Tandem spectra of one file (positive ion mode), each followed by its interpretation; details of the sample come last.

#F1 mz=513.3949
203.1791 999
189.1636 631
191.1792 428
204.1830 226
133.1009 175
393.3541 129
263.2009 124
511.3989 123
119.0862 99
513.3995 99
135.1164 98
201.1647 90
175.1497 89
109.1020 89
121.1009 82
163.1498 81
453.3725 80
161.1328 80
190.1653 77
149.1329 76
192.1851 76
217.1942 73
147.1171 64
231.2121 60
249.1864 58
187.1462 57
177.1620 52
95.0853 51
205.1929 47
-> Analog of Ursolic acid 3-acetate (CC(=O)OC1CCC2(C)C(CCC3(C)C2CC=C2C4C(C)C(C)CCC4(C(=O)O)CCC23C)C1(C)C); mass difference +14.0157, +CH2. So [M+H]+ of C33H52O4. Treat the relationship as a lead only. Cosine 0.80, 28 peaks. RT 8.9 min.
Peaks:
453.3725 C31H49O2+
393.3541 C29H45+
263.2009 C17H27O2+
249.1864 C16H25O2+
231.2121 C17H27+
217.1942 C16H25+
205.1929 C15H25+
203.1791 C15H23+
201.1647 C15H21+
191.1792 C14H23+
189.1636 C14H21+
177.1620 C13H21+
161.1328 C12H17+
149.1329 C11H17+
147.1171 C11H15+
135.1164 C10H15+
133.1009 C10H13+
121.1009 C9H13+
119.0862 C9H11+
109.1020 C8H13+
95.0853 C7H11+

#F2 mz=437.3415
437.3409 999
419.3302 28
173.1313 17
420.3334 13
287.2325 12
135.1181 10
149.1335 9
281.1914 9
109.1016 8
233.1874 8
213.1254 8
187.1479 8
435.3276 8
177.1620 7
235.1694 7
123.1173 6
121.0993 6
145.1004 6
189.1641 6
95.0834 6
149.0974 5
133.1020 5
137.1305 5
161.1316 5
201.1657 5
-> Ion formula C30H45O2+; adduct and structure open. Class: Prenol lipids. (p = 1.00). RT 8.9 min.
Candidates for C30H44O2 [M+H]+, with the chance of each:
4% CC1CCC2(C)CCC3(C)C(=CC(=O)C4C5(C)C=CC(=O)C(C)(C)C5CCC43C)C2C1C (in silico)
4% CC1(C)CCC2(C)CCC3(C)C(C(=O)C=C4C5(C)C=CC(=O)C(C)(C)C5CCC43C)C2C1
3% CC1(C)CCC2(C)CCC3(C)C(=CC(=O)C4C5(C)C=CC(=O)C(C)(C)C5CCC43C)C2C1 (in silico)
89% none of these
Peaks:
437.3409 C30H45O2+ precursor
419.3302 C30H43O+
281.1914 C20H25O+
235.1694 C15H23O2+
233.1874 C16H25O+
213.1254 C15H17O+
189.1641 C14H21+
187.1479 C14H19+
177.1620 C13H21+
173.1313 C13H17+
161.1316 C12H17+
149.1335 C11H17+
149.0974 C10H13O+
145.1004 C11H13+
137.1305 C10H17+
135.1181 C10H15+
133.1020 C10H13+
123.1173 C9H15+
121.0993 C9H13+
109.1016 C8H13+
95.0834 C7H11+

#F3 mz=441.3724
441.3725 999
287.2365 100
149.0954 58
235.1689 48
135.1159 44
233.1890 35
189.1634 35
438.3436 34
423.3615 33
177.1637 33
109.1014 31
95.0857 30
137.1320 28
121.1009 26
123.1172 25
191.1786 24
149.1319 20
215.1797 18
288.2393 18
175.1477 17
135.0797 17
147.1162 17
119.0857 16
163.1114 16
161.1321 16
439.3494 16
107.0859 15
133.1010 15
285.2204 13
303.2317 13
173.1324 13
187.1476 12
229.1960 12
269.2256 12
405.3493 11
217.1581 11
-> [M+H]+ of C30H48O2. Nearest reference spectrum 11-oxo-alpha-amyrin, CC1CCC2(C)CCC3(C)C(=CC(=O)C4C5(C)CCC(O)C(C)(C)C5CCC43C)C2C1C; the fit is partial, so an isomer is as likely. Class: Prenol lipids. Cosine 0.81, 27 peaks. RT 8.9 min.
Peaks:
441.3725 C30H49O2+ precursor
423.3615 C30H47O+
287.2365 C20H31O+
269.2256 C20H29+
235.1689 C15H23O2+
233.1890 C16H25O+
215.1797 C16H23+
191.1786 C14H23+
189.1634 C14H21+
187.1476 C14H19+
177.1637 C13H21+
175.1477 C13H19+
163.1114 C11H15O+
161.1321 C12H17+
149.1319 C11H17+
149.0954 C10H13O+
147.1162 C11H15+
137.1320 C10H17+
135.1159 C10H15+
135.0797 C9H11O+
133.1010 C10H13+
123.1172 C9H15+
121.1009 C9H13+
119.0857 C9H11+
109.1014 C8H13+
107.0859 C8H11+
95.0857 C7H11+

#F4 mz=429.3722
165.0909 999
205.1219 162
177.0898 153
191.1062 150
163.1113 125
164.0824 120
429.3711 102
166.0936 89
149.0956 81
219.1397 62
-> Ion formula C29H49O2+; adduct and structure open. (p = 0.99). RT 10.6 min.
Candidates, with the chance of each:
12% Cc1c(C)c2c(c(C)c1O)C=CC(C)(CCCC(C)CCCC(C)CCCC(C)C)O2 as [M+H]+
9% Tocopherylquinone, CC1=C(C)C(=O)C(CCC(C)(O)CCCC(C)CCCC(C)CCCC(C)C)=C(C)C1=O as [M+H-H2O]+
4% Cc1c(C)c2c(c(C)c1O)CCC(C)(CCCC(C)CCCC(C)CCCC(C)(C)O)O2 as [M+H-H2O]+
3% 13-hydroxy-alpha-tocopherol, Cc1c(C)c2c(c(C)c1O)CCC(C)(CCCC(C)CCCC(C)CCCC(C)CO)O2 as [M+H-H2O]+
72% none of these
Peaks:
429.3711 C29H49O2+ precursor
219.1397 C14H19O2+
205.1219 C13H17O2+
191.1062 C12H15O2+
177.0898 C11H13O2+
165.0909 C10H13O2+
163.1113 C11H15O+
149.0956 C10H13O+

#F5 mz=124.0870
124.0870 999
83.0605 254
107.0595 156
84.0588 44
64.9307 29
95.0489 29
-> Ion formula C6H10N3+; adduct and structure open. Class: Diazines. (p = 0.99). RT 12.2 min.
Peaks:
124.0870 C6H10N3+ precursor
107.0595 C6H7N2+
83.0605 C4H7N2+

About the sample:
Species: Homo sapiens
MS platform: maXis
Preparation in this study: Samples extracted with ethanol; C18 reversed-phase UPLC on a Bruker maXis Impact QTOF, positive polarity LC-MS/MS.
Method: C18 RP-UPLC maXis Impact positive mode
Material: feces
Clinical group: healthy late preterm infant
